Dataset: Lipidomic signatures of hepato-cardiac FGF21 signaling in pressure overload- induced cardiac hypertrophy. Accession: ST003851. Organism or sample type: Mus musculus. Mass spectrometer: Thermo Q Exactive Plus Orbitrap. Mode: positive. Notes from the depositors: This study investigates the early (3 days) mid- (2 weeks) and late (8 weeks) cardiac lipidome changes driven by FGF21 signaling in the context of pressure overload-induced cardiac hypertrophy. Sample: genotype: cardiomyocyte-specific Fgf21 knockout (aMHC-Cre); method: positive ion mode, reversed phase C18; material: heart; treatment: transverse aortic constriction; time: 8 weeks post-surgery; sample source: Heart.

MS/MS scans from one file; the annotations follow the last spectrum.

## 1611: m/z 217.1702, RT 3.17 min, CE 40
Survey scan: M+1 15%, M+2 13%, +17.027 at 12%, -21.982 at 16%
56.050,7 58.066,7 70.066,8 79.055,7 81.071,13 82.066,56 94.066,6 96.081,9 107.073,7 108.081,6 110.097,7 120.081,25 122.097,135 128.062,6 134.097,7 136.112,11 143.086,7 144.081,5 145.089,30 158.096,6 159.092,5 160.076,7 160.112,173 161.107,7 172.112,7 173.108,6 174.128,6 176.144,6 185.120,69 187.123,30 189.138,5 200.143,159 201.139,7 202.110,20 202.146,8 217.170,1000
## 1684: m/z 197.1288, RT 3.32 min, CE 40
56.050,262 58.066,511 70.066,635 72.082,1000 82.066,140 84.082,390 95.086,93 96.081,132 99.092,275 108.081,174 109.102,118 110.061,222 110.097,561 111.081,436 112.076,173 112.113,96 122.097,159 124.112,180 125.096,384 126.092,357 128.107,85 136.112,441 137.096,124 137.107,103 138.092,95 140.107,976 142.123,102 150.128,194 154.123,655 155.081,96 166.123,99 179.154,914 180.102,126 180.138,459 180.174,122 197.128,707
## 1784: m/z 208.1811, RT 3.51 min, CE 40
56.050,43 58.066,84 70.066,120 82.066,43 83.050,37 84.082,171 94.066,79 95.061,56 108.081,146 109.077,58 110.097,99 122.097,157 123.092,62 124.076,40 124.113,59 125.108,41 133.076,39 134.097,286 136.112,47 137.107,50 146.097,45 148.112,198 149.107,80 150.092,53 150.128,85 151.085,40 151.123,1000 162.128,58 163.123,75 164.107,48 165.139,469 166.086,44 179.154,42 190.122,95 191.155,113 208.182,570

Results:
1611 (217.1702): Ion formula C14H21N2+; adduct and structure open. Another ion of the same compound would help confirm this.
Assigned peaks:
  217.170 C14H21N2+ precursor
  160.112 C11H14N+ loss of C3H7N
  145.089 C10H11N+•
  136.112 C9H14N+ loss of C5H7N
  96.081 C6H10N+
  82.066 C5H8N+
  81.071 C6H9+
  70.066 C4H8N+
  56.050 C3H6N+
1684 (197.1288): Ion formula C10H17N2O2+; adduct and structure open. (p = 0.95).
Assigned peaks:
  197.128 C10H17N2O2+ precursor
  180.102 C10H14NO2+ loss of NH3
  154.123 C9H16NO+ loss of HNCO
  142.123 C8H16NO+ loss of C2HNO
  140.107 C8H14NO+ loss of C2H3NO
  138.092 C8H12NO+ loss of C2H5NO
  137.107 C8H13N2+ loss of C2H4O2
  137.096 C9H13O+ loss of CH4N2O
  136.112 C9H14N+ loss of CH3NO2
  128.107 C7H14NO+ loss of C3H3NO
  126.092 C7H12NO+ loss of C3H5NO
  125.096 C8H13O+ loss of C2H4N2O
  124.112 C8H14N+ loss of C2H3NO2
  112.113 C7H14N+ loss of C3H3NO2
  112.076 C6H10NO+ loss of C4H7NO
  111.081 C7H11O+ loss of C3H6N2O
  110.097 C7H12N+ loss of C3H5NO2
  110.061 C6H8NO+ loss of C4H9NO
  109.102 C8H13+ loss of C2H4N2O2
  108.081 C7H10N+ loss of C3H7NO2
  99.092 C5H11N2+ loss of C5H6O2
  96.081 C6H10N+
  95.086 C7H11+
  84.082 C5H10N+
  82.066 C5H8N+
  72.082 C4H10N+
  70.066 C4H8N+
  58.066 C3H8N+
  56.050 C3H6N+
1784 (208.1811): Ion formula C12H22N3+; adduct and structure open.
Assigned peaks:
  208.182 C12H22N3+ precursor
  191.155 C12H19N2+ loss of NH3
  165.139 C10H17N2+ loss of C2H5N
  163.123 C10H15N2+ loss of C2H7N
  162.128 C11H16N+ loss of CH6N2
  151.123 C9H15N2+ loss of C3H7N
  150.128 C10H16N+ loss of C2H6N2
  148.112 C10H14N+ loss of C2H8N2
  137.107 C8H13N2+ loss of C4H9N
  136.112 C9H14N+ loss of C3H8N2
  125.108 C7H13N2+ loss of C5H9N
  124.113 C8H14N+ loss of C4H8N2
  123.092 C7H11N2+ loss of C5H11N
  110.097 C7H12N+ loss of C5H10N2
  109.077 C6H9N2+ loss of C6H13N
  108.081 C7H10N+
  95.061 C5H7N2+
  94.066 C6H8N+
  84.082 C5H10N+
  82.066 C5H8N+
  70.066 C4H8N+
  58.066 C3H8N+
  56.050 C3H6N+
